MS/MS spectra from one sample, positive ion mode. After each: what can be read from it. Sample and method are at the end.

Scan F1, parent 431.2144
(70.065,100) (C4H8N+); (72.081,11) (C4H10N+); (157.097,14) (C7H13N2O2+); (169.134,20) (C9H17N2O+); (185.092,18) (C8H13N2O3+); (197.129,12) (C10H17N2O2+); (203.103,15) (C8H15N2O4+); (204.106,11); (235.093,20) (C8H15N2O6+ (C10H16N2O2 lost)); (332.146,29) (C13H22N3O7+ (C5H9NO lost))
Which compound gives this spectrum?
Likely formula C18H30N4O8 ([M+H]+, ion C18H31N4O8+). Likely class: Polypeptides. Confidence 0.99. RT 1.4 min.
Possible structures for C18H30N4O8 [M+H]+ (probability): 0.20 CC(C)C(N)C(=O)N1CCCC1C(=O)NC(CO)C(=O)NC(CCC(=O)O)C(=O)O (in silico); 0.80 something else

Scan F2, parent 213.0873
(55.054,18) (C4H7+ (C5H6N2O4 lost)); (67.054,16) (C5H7+ (C4H6N2O4 lost)); (69.070,16) (C5H9+ (C4H4N2O4 lost)); (70.065,30) (C4H8N+ (C5H5NO4 lost)); (81.070,17) (C6H9+ (C3H4N2O4 lost)); (93.070,11) (C7H9+ (C2H4N2O4 lost)); (95.085,18) (C7H11+ (C2H2N2O4 lost)); (97.065,18) (C6H9O+ (C3H4N2O3 lost)); (125.071,100) (C6H9N2O+ (C3H4O3 lost)); (195.077,13) (C9H11N2O3+ (H2O lost))
Which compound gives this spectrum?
Ion formula C9H13N2O4+; adduct and structure open. Confidence 1.00. RT 1.4 min.

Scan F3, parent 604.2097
(84.044,62) (C4H6NO+); (102.055,100) (C4H8NO2+); (130.050,33) (C5H8NO3+); (148.061,43) (C5H10NO4+); (185.092,30) (C8H13N2O3+); (195.077,30) (C9H11N2O3+); (227.067,42) (C9H11N2O5+); (245.078,86) (C9H13N2O6+); (263.088,87) (C9H15N2O7+); (457.158,30)
What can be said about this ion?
Likely formula C23H33N5O14 ([M+H]+, ion C23H34N5O14+). Likely class: Polypeptides. Confidence 0.97. RT 1.4 min.
Possible structures for C23H33N5O14 [M+H]+ (probability): 0.13 CC(O)C(NC(=O)C1CCC(=O)N1)C(=O)NC(CCC(=O)O)C(=O)NC(CC(=O)O)C(=O)NC(CCC(=O)O)C(=O)O (in silico); 0.87 something else

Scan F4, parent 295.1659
(70.065,3); (84.081,100) (C5H10N+); (98.096,25) (C6H12N+ (C9H11NO4 lost)); (114.091,3); (128.071,8) (C6H10NO2+ (C9H13NO2 lost)); (130.086,33) (C6H12NO2+ (C9H11NO2 lost)); (142.086,23) (C7H12NO2+ (C8H11NO2 lost)); (159.113,6) (C7H15N2O2+ (C8H8O2 lost)); (295.166,4) (C15H23N2O4+ precursor)
Annotation?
Likely formula C15H22N2O4 ([M+H]+, ion C15H23N2O4+). Likely class: Carboxylic acids and derivatives. Confidence 0.95. RT 1.5 min.
Possible structures for C15H22N2O4 [M+H]+ (probability): 0.11 NC(CCCCNCC(C(=O)O)c1ccccc1)C(=O)O (in silico); 0.89 something else

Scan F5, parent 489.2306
(86.096,96) (C5H12N+); (87.055,25) (C3H7N2O+); (102.055,30) (C4H8NO2+); (133.060,57) (C4H9N2O3+); (199.072,19); (216.098,89) (C8H14N3O4+); (226.083,54) (C9H12N3O4+); (244.093,100) (C9H14N3O5+); (246.145,52) (C10H20N3O4+); (357.177,41) (C15H25N4O6+ (C4H8N2O3 lost))
Annotation?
Likely formula C19H32N6O9 ([M+H]+, ion C19H33N6O9+). Likely class: Polypeptides. Confidence 1.00. RT 1.5 min.

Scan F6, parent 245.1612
(60.056,19); (70.065,100) (C4H8N+ (C6H13N3O3 lost)); (112.087,13) (C5H10N3+ (C5H11NO3 lost)); (115.087,19) (C5H11N2O+ (C5H10N2O2 lost)); (116.071,30) (C5H10NO2+ (C5H11N3O lost)); (125.071,25); (158.092,34) (C6H12N3O2+ (*C(CCCN=C(N)N)C(=O)O)); (175.119,18) (C6H15N4O2+ (*NC(CCCN=C(N)N)C(=O)O)); (181.097,22); (186.112,18) (C9H16NO3+ (*CCCC(NC(=O)CCC)C(=O)O))
What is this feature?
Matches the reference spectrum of C4:0 N-Acyl Arginine. Formula C10H20N4O3, ion [M+H]+, structure CCCC(=O)NC(CCCN=C(N)N)C(=O)O. RT 1.5 min.

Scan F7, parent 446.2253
(72.081,52) (C4H10N+); (84.044,63) (C4H6NO+); (130.050,51) (C5H8NO3+); (143.118,100) (C7H15N2O+); (147.077,47) (C5H11N2O3+); (171.113,33) (C8H15N2O2+); (223.072,29) (C10H11N2O4+); (240.099,28); (241.083,62) (C10H13N2O5+); (258.109,83) (C10H16N3O5+ (C8H16N2O3 lost))
Identity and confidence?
Likely formula C18H31N5O8 ([M+H]+, ion C18H32N5O8+). Confidence 0.95. RT 1.5 min.

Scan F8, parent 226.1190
(70.065,100) (C4H8N+ (C6H8N2O3 lost)); (84.044,26) (C4H6NO+ (C6H10N2O2 lost)); (125.071,3); (181.097,13) (C9H13N2O2+ (CH3NO lost)); (209.092,11) (C10H13N2O3+ (NH3 lost))
Annotation?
Ion formula C10H16N3O3+; adduct and structure open. Confidence 1.00. RT 1.5 min.

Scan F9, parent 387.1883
(70.065,40) (C4H8N+); (72.081,53) (C4H10N+); (81.070,10) (C6H9+); (84.081,9) (C5H10N+); (98.096,100) (C6H12N+); (113.071,23) (C5H9N2O+); (141.102,11) (C7H13N2O+); (143.118,9) (C7H15N2O+); (212.140,19) (C10H18N3O2+ (C6H9NO5 lost)); (240.135,24)
Which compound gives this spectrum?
Ion formula C16H27N4O7+; adduct and structure open. Confidence 0.98. RT 1.5 min.

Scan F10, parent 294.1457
(84.044,16) (C4H6NO+); (84.081,59) (C5H10N+); (120.081,100) (C8H10N+ (C6H10N2O4 lost)); (129.102,8) (C6H13N2O+ (C8H7NO3 lost)); (130.050,47) (C5H8NO3+ (C9H12N2O lost)); (130.086,3) (C6H12NO2+ (C8H8N2O2 lost)); (147.077,28) (C5H11N2O3+ (C9H9NO lost))
Annotation?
Tentative: Phe-Gln (C14H19N3O4, [M+H]+), NC(=O)CCC(NC(=O)C(N)Cc1ccccc1)C(=O)O, or a close isomer. (Organic acids and derivatives > Carboxylic acids and derivatives). RT 1.5 min.

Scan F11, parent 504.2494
(70.065,45) (C4H8N+); (84.080,16) (C5H10N+); (86.096,4) (C5H12N+); (129.102,36) (C6H13N2O+); (150.058,11) (C5H12NO2S+); (240.135,15) (C11H18N3O3+); (247.111,100); (504.253,6) (C21H38N5O7S+ precursor)
Annotation?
Ion formula C21H38N5O7S+; adduct and structure open. Likely class: Polypeptides. Confidence 1.00. RT 1.6 min.

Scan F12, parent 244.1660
(70.065,100) (C4H8N+ (C7H14N2O3 lost)); (84.081,32) (C5H10N+ (C6H12N2O3 lost)); (86.096,14) (C5H12N+ (C6H10N2O3 lost)); (129.102,9) (C6H13N2O+ (C5H9NO2 lost)); (130.086,10) (C6H12NO2+ (C5H10N2O lost)); (147.113,8) (C6H15N2O2+ (C5H7NO lost))
Best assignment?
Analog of H-Pro-Val-OH (CC(C)C(NC(=O)C1CCCN1)C(=O)O); mass difference +29.0265, +CH3N. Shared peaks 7, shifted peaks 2. Ion C11H22N3O3+, neutral C11H21N3O3. Treat the relationship as a lead only. RT 1.6 min.

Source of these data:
Sample origin: Escherichia coli
Mass spectrometer: Orbitrap ID-X
Study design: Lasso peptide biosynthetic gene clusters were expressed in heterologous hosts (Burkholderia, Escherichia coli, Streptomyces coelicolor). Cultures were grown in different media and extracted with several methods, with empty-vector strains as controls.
Extract: methanol pellet extraction
Method: Orbitrap ID-X LC-MS/MS
Medium: LB
Title: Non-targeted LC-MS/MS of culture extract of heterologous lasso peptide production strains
